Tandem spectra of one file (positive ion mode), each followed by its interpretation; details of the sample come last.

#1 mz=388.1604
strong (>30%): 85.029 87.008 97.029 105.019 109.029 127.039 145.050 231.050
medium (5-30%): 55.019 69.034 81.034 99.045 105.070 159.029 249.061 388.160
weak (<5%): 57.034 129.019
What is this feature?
Ion C17H26NO9+, likely [M+NH4]+ of C17H22O9; structure open. Class: Organooxygen compounds. Estimated probability 0.99.
Candidates for C17H22O9 [M+NH4]+, with the chance of each: O=C(O)CC(=O)OCC1OC(OCCc2ccccc2)C(O)C(O)C1O (in silico) (0.15) | something else (0.85)

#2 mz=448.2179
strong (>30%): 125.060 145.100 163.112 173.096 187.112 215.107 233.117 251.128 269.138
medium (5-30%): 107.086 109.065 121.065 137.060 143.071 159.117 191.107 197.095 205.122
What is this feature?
Fragment formulas: 251.128 C14H19O4+, 233.117 C14H17O3+, 215.107 C14H15O2+. Ion C20H34NO10+, likely [M+NH4]+ of C20H30O10; structure open. Estimated probability 0.97.
Candidates for C20H30O10 [M+NH4]+, with the chance of each: CC(C=CC(=O)O)=CC=CCC(OC1OC(CO)C(O)C(O)C1O)C(C)CC(=O)O (0.41) | something else (0.59)

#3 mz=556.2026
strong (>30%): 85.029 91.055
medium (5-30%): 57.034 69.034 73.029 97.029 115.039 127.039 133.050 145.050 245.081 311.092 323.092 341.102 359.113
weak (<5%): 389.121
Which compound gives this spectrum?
Assigned ions: 91.055 C7H7+, 85.029 C4H5O2+. Ion C25H34NO13+, likely [M+NH4]+ of C25H30O13; structure open. Estimated probability 0.97.
Candidates for C25H30O13 [M+NH4]+, with the chance of each: O=C(OCc1ccccc1)c1cc(O)ccc1OC1OC(COC2OCC(O)C(O)C2O)C(O)C(O)C1O (in silico) (0.08) | O=C(OCc1ccccc1)c1c(O)cccc1OC1OC(COC2OCC(O)C(O)C2O)C(O)C(O)C1O (in silico) (0.05) | O=C(OCc1ccccc1)c1ccc(OC2OC(COC3OCC(O)C(O)C3O)C(O)C(O)C2O)cc1O (0.04) | something else (0.83)

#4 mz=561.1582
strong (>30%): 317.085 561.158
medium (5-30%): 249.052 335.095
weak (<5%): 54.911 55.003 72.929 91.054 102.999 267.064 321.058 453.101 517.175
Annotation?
Ion C25H30NaO13+, likely [M+Na]+ of C25H30O13; structure open. Estimated probability 0.98.
Candidates for C25H30O13 [M+Na]+, with the chance of each: O=C(OCc1ccccc1)c1c(O)cccc1OC1OC(COC2OCC(O)C(O)C2O)C(O)C(O)C1O (in silico) (0.15) | O=C(OCc1ccccc1)c1c(O)cccc1OC1OC(COC2OCC(O)(CO)C2O)C(O)C(O)C1O (0.08) | something else (0.77)

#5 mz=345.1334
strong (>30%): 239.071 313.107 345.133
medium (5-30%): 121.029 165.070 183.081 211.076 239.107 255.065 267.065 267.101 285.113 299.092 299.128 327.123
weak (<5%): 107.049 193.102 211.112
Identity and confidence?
Fragments: 313.107 C18H17O5+, 299.128 C18H19O4+, 299.092 C17H15O5+, 285.113 C17H17O4+, 239.107 C16H15O2+, 239.071 C15H11O3+. Ion C19H21O6+, likely [M+H]+ of C19H20O6; structure open. Estimated probability 0.95.

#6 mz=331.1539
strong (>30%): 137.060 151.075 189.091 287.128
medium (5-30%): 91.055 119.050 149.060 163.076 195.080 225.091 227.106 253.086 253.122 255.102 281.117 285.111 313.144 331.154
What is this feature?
Fragments: 287.128 C17H19O4+, 151.075 C9H11O2+. Ion formula C19H23O5+; adduct and structure open. Estimated probability 1.00.

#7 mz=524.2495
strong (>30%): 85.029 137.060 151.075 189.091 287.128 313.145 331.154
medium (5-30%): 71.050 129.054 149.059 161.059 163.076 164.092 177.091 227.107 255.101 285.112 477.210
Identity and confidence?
Assigned ions: 331.154 C19H23O5+, 151.075 C9H11O2+. Tentative: Icariside E4 (C26H34O10, [M+NH4]+), COc1cc(C2Oc3c(OC)cc(CCCO)cc3C2CO)ccc1OC1OC(C)C(O)C(O)C1O, or a close isomer. (Phenylpropanoids and polyketides > 2-arylbenzofuran flavonoids).

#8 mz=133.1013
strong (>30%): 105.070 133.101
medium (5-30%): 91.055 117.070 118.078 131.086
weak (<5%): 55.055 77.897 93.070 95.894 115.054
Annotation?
Ion formula C10H13+; adduct and structure open. Class: Benzene and substituted derivatives. Estimated probability 1.00.

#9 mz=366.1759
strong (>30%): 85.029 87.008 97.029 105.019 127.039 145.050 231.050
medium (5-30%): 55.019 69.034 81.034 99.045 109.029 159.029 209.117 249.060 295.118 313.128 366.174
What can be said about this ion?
Fragments: 127.039 C6H7O3+, 105.019 C3H5O4+, 85.029 C4H5O2+. Ion C15H28NO9+, likely [M+NH4]+ of C15H24O9; structure open. Estimated probability 1.00.
Candidates for C15H24O9 [M+NH4]+, with the chance of each: CCC=CCCOC1OC(COC(=O)CC(=O)O)C(O)C(O)C1O (0.43) | something else (0.57)

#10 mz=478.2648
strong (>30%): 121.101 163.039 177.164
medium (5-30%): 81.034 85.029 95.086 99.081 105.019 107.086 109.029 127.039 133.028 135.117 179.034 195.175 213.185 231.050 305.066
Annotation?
Ion C22H40NO10+, likely [M+NH4]+ of C22H36O10; structure open. Estimated probability 0.95.

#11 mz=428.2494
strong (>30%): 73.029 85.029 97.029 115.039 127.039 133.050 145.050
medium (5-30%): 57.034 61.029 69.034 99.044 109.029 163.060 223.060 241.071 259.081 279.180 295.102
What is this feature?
Ion C18H38NO10+, likely [M+NH4]+ of C18H34O10; structure open. Class: Fatty Acyls. Estimated probability 1.00.
Candidates for C18H34O10 [M+NH4]+, with the chance of each: CCCCCCCOC1OC(COC2OCC(O)C(O)C2O)C(O)C(O)C1O (in silico) (0.20) | something else (0.80)

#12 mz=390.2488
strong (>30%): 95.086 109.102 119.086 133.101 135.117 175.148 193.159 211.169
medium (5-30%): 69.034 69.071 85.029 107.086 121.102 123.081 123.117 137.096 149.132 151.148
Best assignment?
Fragment formulas: 211.169 C13H23O2+, 193.159 C13H21O+, 175.148 C13H19+, 135.117 C10H15+, 119.086 C9H11+, 109.102 C8H13+. Ion C19H36NO7+, likely [M+NH4]+ of C19H32O7; structure open. Class: Fatty Acyls. Estimated probability 0.98.

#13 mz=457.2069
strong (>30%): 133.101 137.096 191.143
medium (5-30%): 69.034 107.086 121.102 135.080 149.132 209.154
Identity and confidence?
Ion formula C22H33O10+; adduct and structure open. Class: Fatty Acyls. Estimated probability 1.00.

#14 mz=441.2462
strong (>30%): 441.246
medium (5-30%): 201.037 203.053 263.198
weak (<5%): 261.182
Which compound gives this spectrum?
Ion C21H38NaO8+, likely [M+Na]+ of C21H38O8; structure open. Estimated probability 0.99.

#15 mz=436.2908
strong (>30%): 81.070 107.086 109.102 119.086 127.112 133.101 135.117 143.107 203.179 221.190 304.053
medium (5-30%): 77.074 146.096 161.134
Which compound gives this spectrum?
Ion C21H42NO8+, likely [M+NH4]+ of C21H38O8; structure open. Estimated probability 0.93.

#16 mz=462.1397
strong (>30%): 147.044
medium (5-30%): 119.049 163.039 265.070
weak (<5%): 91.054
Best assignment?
Tentative composition C22H24NO10+. Estimated probability 0.72.

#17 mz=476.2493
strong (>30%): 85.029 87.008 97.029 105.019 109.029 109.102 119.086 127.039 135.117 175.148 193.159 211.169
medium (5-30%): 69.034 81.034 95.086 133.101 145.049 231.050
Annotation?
Assigned ions: 211.169 C13H23O2+, 193.159 C13H21O+, 135.117 C10H15+, 127.039 C6H7O3+, 105.019 C3H5O4+, 85.029 C4H5O2+. Ion C22H38NO10+, likely [M+NH4]+ of C22H34O10; structure open. Estimated probability 0.99.
Candidates for C22H34O10 [M+NH4]+, with the chance of each: CC1=CC(=O)CC(C)(C)C1CCC(C)OC1OC(COC(=O)CC(=O)O)C(O)C(O)C1O (0.19) | something else (0.81)

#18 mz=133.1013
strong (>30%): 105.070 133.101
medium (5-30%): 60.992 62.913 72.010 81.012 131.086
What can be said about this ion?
Ion formula C10H13+; adduct and structure open. Estimated probability 0.96.

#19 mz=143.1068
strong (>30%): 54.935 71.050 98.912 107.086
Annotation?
Ion C8H15O2+, likely [M+H]+ of C8H14O2; structure open. Estimated probability 0.90.

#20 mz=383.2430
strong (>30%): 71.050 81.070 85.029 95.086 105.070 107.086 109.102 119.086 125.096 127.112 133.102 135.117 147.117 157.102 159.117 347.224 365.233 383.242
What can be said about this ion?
Fragments: 159.117 C12H15+, 147.117 C11H15+, 133.102 C10H13+, 119.086 C9H11+, 109.102 C8H13+, 105.070 C8H9+. Ion formula C21H35O6+; adduct and structure open. Class: Prenol lipids. Estimated probability 0.99.

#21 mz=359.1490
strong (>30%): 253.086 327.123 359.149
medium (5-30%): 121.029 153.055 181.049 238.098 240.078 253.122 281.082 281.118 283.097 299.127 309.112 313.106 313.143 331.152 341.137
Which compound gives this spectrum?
Ion C20H23O6+, likely [M+H]+ of C20H22O6; structure open. Class: 2-arylbenzofuran flavonoids. Estimated probability 0.95.
Candidates for C20H22O6 [M+H]+, with the chance of each: COc1cc(-c2cc3cc(CCCO)cc(OC)c3o2)cc(OC)c1O (0.49) | something else (0.51)

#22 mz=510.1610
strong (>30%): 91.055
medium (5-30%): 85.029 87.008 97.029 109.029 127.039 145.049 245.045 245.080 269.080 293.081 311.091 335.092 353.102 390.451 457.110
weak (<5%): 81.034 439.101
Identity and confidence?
Ion C23H28NO12+, likely [M+NH4]+ of C23H24O12; structure open. Class: Organooxygen compounds. Estimated probability 0.98.

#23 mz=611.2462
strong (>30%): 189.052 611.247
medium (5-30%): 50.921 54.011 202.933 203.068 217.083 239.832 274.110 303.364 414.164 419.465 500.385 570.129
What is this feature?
Not annotated.

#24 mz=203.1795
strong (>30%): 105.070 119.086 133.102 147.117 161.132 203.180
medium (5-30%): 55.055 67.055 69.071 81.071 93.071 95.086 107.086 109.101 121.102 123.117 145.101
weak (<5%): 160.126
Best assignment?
Fragment formulas: 133.102 C10H13+, 119.086 C9H11+. Ion formula C15H23+; adduct and structure open. Estimated probability 1.00.

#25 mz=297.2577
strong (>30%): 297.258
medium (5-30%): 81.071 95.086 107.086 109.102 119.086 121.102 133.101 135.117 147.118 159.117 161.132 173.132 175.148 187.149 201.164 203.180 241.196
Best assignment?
Ion formula C22H33+; adduct and structure open. Estimated probability 0.94.

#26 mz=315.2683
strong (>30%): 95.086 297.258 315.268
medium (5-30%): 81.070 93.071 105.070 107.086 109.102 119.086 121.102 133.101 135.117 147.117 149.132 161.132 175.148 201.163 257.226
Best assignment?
Assigned ions: 297.258 C22H33+, 257.226 C19H29+, 161.132 C12H17+, 109.102 C8H13+, 107.086 C8H11+, 95.086 C7H11+. Ion formula C22H35O+; adduct and structure open. Class: Steroids and steroid derivatives. Estimated probability 1.00.

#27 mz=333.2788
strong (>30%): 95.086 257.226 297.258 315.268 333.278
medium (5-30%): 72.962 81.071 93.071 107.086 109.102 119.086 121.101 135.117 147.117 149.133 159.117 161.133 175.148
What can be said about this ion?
Peaks explained: 315.268 C22H35O+, 297.258 C22H33+, 161.133 C12H17+, 95.086 C7H11+. Ion formula C22H37O2+; adduct and structure open. Estimated probability 0.99.
Candidates for C22H36O2 [M+H]+, with the chance of each: CC(=O)CC1CCC2C3CCC4CC(O)CCC4(C)C3CCC12C (0.25) | CC(=O)CC1CCC2C3CCC4CC(C)(O)CCC4C3CCC12C (0.11) | Ganaxolone, CC(=O)C1CCC2C3CCC4CC(C)(O)CCC4(C)C3CCC12C (0.10) | CC(=O)C1CCC2(C)C3CCC4CC(O)CCC4(C)C3CCC12C (0.04) | CC12CCC(O)CC1CCC1C2CCC2(C)C1CCC21CCCO1 (0.04) | something else (0.46)

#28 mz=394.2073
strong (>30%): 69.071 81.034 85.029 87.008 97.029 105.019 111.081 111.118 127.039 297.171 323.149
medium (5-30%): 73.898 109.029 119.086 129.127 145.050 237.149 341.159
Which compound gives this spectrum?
Ion C17H32NO9+, likely [M+NH4]+ of C17H28O9; structure open. Estimated probability 0.93.
Candidates for C17H28O9 [M+NH4]+, with the chance of each: C=CCCCCCCOC1OC(COC(=O)CC(=O)O)C(O)C(O)C1O (in silico) (0.14) | something else (0.86)

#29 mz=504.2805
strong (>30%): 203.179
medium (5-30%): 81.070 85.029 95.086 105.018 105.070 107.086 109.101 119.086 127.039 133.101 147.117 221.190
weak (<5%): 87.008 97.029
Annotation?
Ion C24H42NO10+, likely [M+NH4]+ of C24H38O10; structure open. Class: Prenol lipids. Estimated probability 0.96.
